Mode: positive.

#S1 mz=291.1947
strong (>30%): 249.184 [C16H25O2+ (C2H2O lost)] 291.195 [C18H27O3+ precursor]
medium (5-30%): 104.107 233.153 [C15H21O2+ (C3H6O lost)] 250.188
-> Composition C18H27O3+; not identified further. tR 9.4 min.

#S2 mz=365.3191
strong (>30%): 157.100 [C12H13+] 365.319 [C27H41+ precursor]
medium (5-30%): 81.070 [C6H9+] 95.085 [C7H11+] 155.085 [C12H11+] 159.116 [C12H15+] 183.116 [C14H15+] 197.132 [C15H17+] 211.147 [C16H19+] 363.303
weak (<5%): 109.101 [C8H13+] 142.077 [C11H10+•] 143.085 [C11H11+] 145.101 [C11H13+] 158.104 169.101 [C13H13+] 171.116 [C13H15+] 185.132 [C14H17+] 225.163 [C17H21+] 237.163 [C18H21+] 239.178 [C18H23+] 253.194 [C19H25+]
-> Composition C27H41+; not identified further. tR 10.3 min.

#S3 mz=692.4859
strong (>30%): 184.073 [C5H15NO4P+]
medium (5-30%): 185.077 692.487 [C36H71NO9P+ precursor]
weak (<5%): 86.097 125.000
-> Composition C36H71NO9P+; not identified further. Likely class: Glycerophospholipids. tR 13.4 min.

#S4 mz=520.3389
strong (>30%): 104.107 [C5H14NO+] 184.073 [C5H15NO4P+] 520.340 [C26H51NO7P+ precursor]
medium (5-30%): 86.097 [C5H12N+] 124.999 [C2H6O4P+] 185.077
weak (<5%): 81.070 95.086 105.110 166.062 [C5H13NO3P+] 502.329
-> lysophosphatidylcholine; LPC 18:2; C26H50NO7P; [M+H]+. Double-bond position and branching are not determined. tR 9.3 min.

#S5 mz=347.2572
strong (>30%): 347.258 [C22H35O3+ precursor]
medium (5-30%): 81.070 [C6H9+] 91.054 [C7H7+] 93.070 [C7H9+] 95.086 [C7H11+] 105.070 [C8H9+] 107.085 [C8H11+] 109.101 [C8H13+] 119.085 [C9H11+] 131.085 [C10H11+] 133.101 [C10H13+] 143.085 [C11H11+] 145.101 [C11H13+] 189.091 [C12H13O2+] 191.106 [C12H15O2+]
weak (<5%): 117.070 [C9H9+] 137.132 [C10H17+] 147.116 [C11H15+] 149.059 [C9H9O2+] 159.116 [C12H15+] 173.131 187.148 [C14H19+]
-> Composition C22H35O3+; not identified further. tR 10.5 min.

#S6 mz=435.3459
strong (>30%): 95.086 [C7H11+] 109.101 [C8H13+] 219.210 [C16H27+] 237.220 [C16H29O+] 399.325 [C27H43O2+ (2 H2O lost)] 400.328 417.335 [C27H45O3+ (H2O lost)]
medium (5-30%): 81.070 [C6H9+] 93.070 [C7H9+] 107.085 [C8H11+] 121.101 [C9H13+] 123.116 [C9H15+] 131.085 [C10H11+] 133.100 [C10H13+] 135.117 [C10H15+] 145.101 [C11H13+] 157.100 163.148 [C12H19+] 263.200 [C17H27O2+] 381.314 [C27H41O+ (3 H2O lost)] 418.340 435.345 [C27H47O4+ precursor]
-> Composition C27H47O4+; not identified further. tR 9.4 min.

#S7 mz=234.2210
strong (>30%): 219.197 [C15H25N+•]
medium (5-30%): 70.066 [C4H8N+] 77.039 [C6H5+] 79.055 [C6H7+] 81.070 [C6H9+] 91.054 [C7H7+] 93.070 [C7H9+] 95.086 [C7H11+] 105.070 [C8H9+] 107.086 [C8H11+] 117.070 [C9H9+] 119.085 [C9H11+] 131.085 145.101 228.202
weak (<5%): 67.055 [C5H7+] 109.101 121.101 [C9H13+] 129.069 133.101 [C10H13+] 147.116 159.116
-> Composition C16H28N+; not identified further. tR 9.1 min.

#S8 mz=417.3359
strong (>30%): 119.085 [C9H11+]
medium (5-30%): 95.086 [C7H11+] 107.085 [C8H11+] 109.101 [C8H13+] 120.089 135.080 [C9H11O+] 417.336 [C27H45O3+ precursor]
weak (<5%): 91.054 105.070 133.065 163.148 219.210 397.309 399.326 [C27H43O2+ (H2O lost)] 415.210 415.320
-> Composition C27H45O3+; not identified further. tR 9.5 min.

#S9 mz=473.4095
strong (>30%): 237.207 473.409 [C30H53N2O2+ precursor]
medium (5-30%): 81.070 [C6H9+] 91.055 [C7H7+] 93.070 [C7H9+] 95.085 [C7H11+] 105.070 [C8H9+] 119.085 [C9H11+] 131.085 [C10H11+] 438.374 [C30H48NO+ (H2O + NH3 lost)] 455.399 [C30H51N2O+ (H2O lost)]
weak (<5%): 79.054 [C6H7+] 107.086 [C8H11+] 109.101 [C8H13+] 117.070 [C9H9+] 121.101 [C9H13+] 135.117 [C10H15+] 219.198 228.202
-> Tentative composition C30H53N2O2+. tR 8.9 min.

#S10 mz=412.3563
strong (>30%): 119.085 [C9H11+]
medium (5-30%): 107.085 [C8H11+] 135.080 [C9H11O+] 412.357 [C28H46NO+ precursor]
weak (<5%): 91.054 120.089 133.064 237.207 394.347
-> Composition C28H46NO+; not identified further. tR 9.0 min.

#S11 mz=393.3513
strong (>30%): 393.350 [C29H45+ precursor]
medium (5-30%): 81.070 [C6H9+] 83.086 [C6H11+] 143.085 [C11H11+] 145.101 [C11H13+] 157.101 [C12H13+] 183.117 [C14H15+] 197.132 [C15H17+] 211.147 [C16H19+] 225.163 [C17H21+] 391.336
weak (<5%): 95.086 [C7H11+] 97.102 [C7H13+] 105.070 [C8H9+] 107.086 [C8H11+] 109.101 [C8H13+] 131.085 [C10H11+] 155.085 [C12H11+] 159.116 [C12H15+] 169.101 [C13H13+] 171.116 [C13H15+] 253.194 [C19H25+]
-> Composition C29H45+; not identified further. Likely class: Steroids and steroid derivatives. tR 12.8 min.

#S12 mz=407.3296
strong (>30%): 157.101 [C12H13+] 407.330 [C29H43O+ precursor]
medium (5-30%): 81.070 [C6H9+] 95.086 [C7H11+] 107.085 [C8H11+] 109.101 [C8H13+] 155.085 [C12H11+] 158.104 159.116 183.115 197.132 [C15H17+] 199.147 [C15H19+] 201.127 [C14H17O+] 209.132 [C16H17+] 211.147 [C16H19+] 223.148 [C17H19+] 227.142 [C16H19O+] 237.208 251.179 [C19H23+] 389.320 [C29H41+ (H2O lost)] 390.323
weak (<5%): 123.116 [C9H15+]
-> Tentative composition C29H43O+. tR 9.1 min.

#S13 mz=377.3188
strong (>30%): 157.100 [C12H13+] 377.319 [C28H41+ precursor]
medium (5-30%): 81.070 [C6H9+] 95.085 [C7H11+] 109.101 [C8H13+] 123.117 [C9H15+] 155.085 [C12H11+] 159.116 [C12H15+] 183.116 [C14H15+] 197.132 [C15H17+] 211.147 [C16H19+] 225.163 [C17H21+] 293.225 [C22H29+ (C6H12 lost)]
weak (<5%): 105.070 [C8H9+] 107.085 [C8H11+] 131.085 [C10H11+] 143.085 [C11H11+] 145.101 [C11H13+] 158.104 171.116 [C13H15+] 185.132 [C14H17+] 253.194 [C19H25+]
-> Composition C28H41+; not identified further. tR 9.8 min.

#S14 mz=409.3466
strong (>30%): 391.336 [C29H43+ (H2O lost)] 409.346 [C29H45O+ precursor]
medium (5-30%): 81.071 [C6H9+] 95.086 [C7H11+] 109.101 [C8H13+] 137.133 [C10H17+] 145.101 [C11H13+] 157.101 [C12H13+] 159.117 [C12H15+] 169.101 [C13H13+] 171.116 [C13H15+] 183.116 [C14H15+] 185.132 [C14H17+] 197.132 [C15H17+] 199.147 [C15H19+] 211.147 [C16H19+] 213.164 [C16H21+] 225.163 [C17H21+] 253.194 [C19H25+] 271.205 [C19H27O+] 293.226 [C22H29+] 311.237 [C22H31O+ (C7H14 lost)]
-> Tentative composition C29H45O+. Likely class: Steroids and steroid derivatives. tR 13.7 min.

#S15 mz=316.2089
strong (>30%): 316.209 [C20H30NS+ precursor]
medium (5-30%): 79.055 [C6H7+] 81.070 [C6H9+] 93.070 [C7H9+] 95.086 [C7H11+] 107.086 [C8H11+] 109.101 [C8H13+] 121.101 [C9H13+] 123.116 [C9H15+] 124.022 [C6H6NS+] 125.029 [C6H7NS+•] 126.037 [C6H8NS+] 138.037 [C7H8NS+] 163.147 [C12H19+] 166.068 [C9H12NS+] 232.115 [C14H18NS+ (C6H12 lost)] 279.194
weak (<5%): 91.054 [C7H7+]
-> Tentative composition C20H30NS+. tR 12.1 min.

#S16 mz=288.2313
strong (>30%): 117.069 [C9H9+] 288.231 [C19H30NO+ precursor]
medium (5-30%): 91.055 [C7H7+] 131.085 [C10H11+] 173.132 [C13H17+] 175.148 [C13H19+]
weak (<5%): 118.073 119.086 [C9H11+]
-> Composition C19H30NO+; not identified further. tR 9.0 min.

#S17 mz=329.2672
strong (>30%): 219.210 [C16H27+] 237.220 [C16H29O+ (C3H8O3 lost)] 311.257 [C19H35O3+ (H2O lost)]
medium (5-30%): 79.055 [C6H7+] 81.070 [C6H9+] 83.086 [C6H11+] 93.070 [C7H9+] 95.086 [C7H11+] 97.101 [C7H13+] 107.086 [C8H11+] 109.101 [C8H13+] 121.101 [C9H13+] 123.117 [C9H15+] 135.116 [C10H15+] 137.132 [C10H17+] 149.132 [C11H17+] 220.213 238.224 255.231 [C16H31O2+ (C3H6O2 lost)] 312.260 329.268 [C19H37O4+ precursor]
weak (<5%): 163.148 [C12H19+]
-> Composition C19H37O4+; not identified further. tR 9.8 min.

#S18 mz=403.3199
strong (>30%): 403.320 [C26H43O3+ precursor]
medium (5-30%): 81.070 [C6H9+] 95.086 [C7H11+] 109.101 [C8H13+] 119.085 [C9H11+] 123.117 [C9H15+] 131.085 [C10H11+] 157.101 [C12H13+] 385.310 [C26H41O2+ (H2O lost)] 389.320
-> Composition C26H43O3+; not identified further. tR 8.6 min.

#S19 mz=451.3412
strong (>30%): 403.320 [C26H43O3+ (CH4O2 lost)] 421.330 [C26H45O4+ (CH2O lost)]
medium (5-30%): 81.070 [C6H9+] 95.086 [C7H11+] 107.085 [C8H11+] 109.101 [C8H13+] 123.117 [C9H15+] 159.080 [C11H11O+] 221.226 [C16H29+] 237.221 [C16H29O+] 385.310 [C26H41O2+ (CH6O3 lost)] 404.323 415.320 [C27H43O3+ (2 H2O lost)] 422.334 433.331 [C27H45O4+ (H2O lost)] 434.334
weak (<5%): 93.070 119.085 [C9H11+] 121.101 137.132 [C10H17+] 219.211 405.326
-> Composition C27H47O5+; not identified further. tR 8.6 min.

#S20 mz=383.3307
strong (>30%): 365.320 [C27H41+ (H2O lost)] 383.331 [C27H43O+ precursor]
medium (5-30%): 81.070 [C6H9+] 83.086 [C6H11+] 95.086 [C7H11+] 143.085 [C11H11+] 145.101 [C11H13+] 155.086 [C12H11+] 157.101 [C12H13+] 159.116 [C12H15+] 169.101 [C13H13+] 171.116 [C13H15+] 183.117 [C14H15+] 185.132 [C14H17+] 197.132 [C15H17+] 199.148 [C15H19+] 211.148 [C16H19+] 213.163 [C16H21+] 225.164 [C17H21+] 239.179 [C18H23+] 253.195 [C19H25+] 366.323
-> Composition C27H43O+; not identified further. Likely class: Steroids and steroid derivatives. tR 13.4 min.
Chance of each structure: CC(C)CCCC(C)C1CC=C2C3=C(CCC21C)C1(C)CCC(O)CC1=CC3 as [M+H]+ (0.08) | CC(C)CCCC(C)C1CCC2C3C(O)C=C4CC(O)CCC4(C)C3CC(O)C12C as [M+H-2H2O]+ (0.06) | other (0.86)

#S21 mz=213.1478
strong (>30%): 111.044 [C6H7O2+] 181.122 [C11H17O2+ (CH4O lost)]
medium (5-30%): 91.054 [C7H7+] 93.070 [C7H9+] 95.085 [C7H11+] 97.065 [C6H9O+] 105.070 [C8H9+] 107.085 [C8H11+] 125.059 [C7H9O2+ (C5H12O lost)] 135.080 [C9H11O+ (C3H10O2 lost)] 135.116 [C10H15+ (C2H6O3 lost)] 139.075 [C8H11O2+ (C4H10O lost)] 145.100 [C11H13+ (CH8O3 lost)] 163.111 [C11H15O+ (CH6O2 lost)] 182.125 195.137 [C12H19O2+ (H2O lost)]
weak (<5%): 109.065 [C7H9O+] 112.048 119.085 137.059 153.127 [C10H17O+ (C2H4O2 lost)] 213.148 [C12H21O3+ precursor]
-> Likely formula C12H20O3 ([M+H]+, ion C12H21O3+). tR 8.7 min.
Chance of each structure for C12H20O3 [M+H]+: 3-hexylidene-4-methoxy-5-methyloxolan-2-one, CCCCCC=C1C(=O)OC(C)C1OC (0.06) | 3-hexan-2-yl-4-(methoxymethyl)-2H-furan-5-one, CCCCC(C)C1=C(COC)C(=O)OC1 (0.04) | 5-methoxy-3,4-dimethyl-5-pentylfuran-2-one, CCCCCC1(OC)OC(=O)C(C)=C1C (0.04) | other (0.86)

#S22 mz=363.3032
strong (>30%): 363.304 [C27H39+ precursor]
medium (5-30%): 69.070 [C5H9+] 81.070 [C6H9+] 111.117 [C8H15+] 155.085 [C12H11+] 157.100 [C12H13+] 159.115 183.116 [C14H15+] 237.163 [C18H21+] 251.178 [C19H23+] 252.185 253.193
weak (<5%): 95.086 [C7H11+] 109.101 [C8H13+] 143.085 [C11H11+] 158.105 195.116 [C15H15+] 197.132 [C15H17+] 199.147 [C15H19+] 209.132 [C16H17+] 211.147 [C16H19+] 225.163 [C17H21+]
-> Composition C27H39+; not identified further. Likely class: Steroids and steroid derivatives. tR 9.8 min.

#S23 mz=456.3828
strong (>30%): 456.383 [C30H50NO2+ precursor]
medium (5-30%): 91.054 [C7H7+] 93.070 [C7H9+] 95.086 [C7H11+] 105.070 [C8H9+] 107.087 109.101 [C8H13+] 119.085 [C9H11+] 145.100 [C11H13+] 237.208 438.372 [C30H48NO+ (H2O lost)]
weak (<5%): 79.054 [C6H7+] 131.085 [C10H11+] 439.320
-> Tentative composition C30H50NO2+. tR 8.9 min.

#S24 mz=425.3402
strong (>30%): 81.070 [C6H9+] 109.101 [C8H13+] 211.147 [C16H19+] 389.320 [C29H41+ (2 H2O lost)] 407.330 [C29H43O+ (H2O lost)] 408.334
medium (5-30%): 95.086 [C7H11+] 107.086 [C8H11+] 121.101 [C9H13+] 135.116 [C10H15+] 137.132 [C10H17+] 157.101 [C12H13+] 159.116 [C12H15+] 163.148 [C12H19+] 169.100 [C13H13+] 183.116 [C14H15+] 185.132 [C14H17+] 197.132 [C15H17+] 199.147 [C15H19+] 225.163 [C17H21+] 229.158 [C16H21O+] 425.341 [C29H45O2+ precursor]
-> Composition C29H45O2+; not identified further. Likely class: Steroids and steroid derivatives. tR 9.2 min.

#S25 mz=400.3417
strong (>30%): 85.029 [C4H5O2+] 400.342 [C23H46NO4+ precursor]
weak (<5%): 86.033 95.086 [C7H11+] 109.102 [C8H13+] 144.102 [C7H14NO2+] 341.268 [C20H37O4+ (C3H9N lost)] 383.331
-> Fragments are those of a acylcarnitine. Mass fits CAR 16:0, C23H45NO4, as [M+H]+. Branching and the place of the chain on the backbone are not determined. tR 12.0 min.

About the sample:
Sample origin: Lamellodysidea (sponge)
Study design: Marine sponges of many genera from several tropical locations were profiled by LC-MS/MS to study bromotyrosine alkaloids and their link to the microbiome. The design is observational, comparing sponge genera, with technical replicate injections per specimen.
Extract: dichloromethane-methanol (1:1)
Setting: Solomon Islands
Method: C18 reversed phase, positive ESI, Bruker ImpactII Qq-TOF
Material: frozen sponge tissue
Dataset: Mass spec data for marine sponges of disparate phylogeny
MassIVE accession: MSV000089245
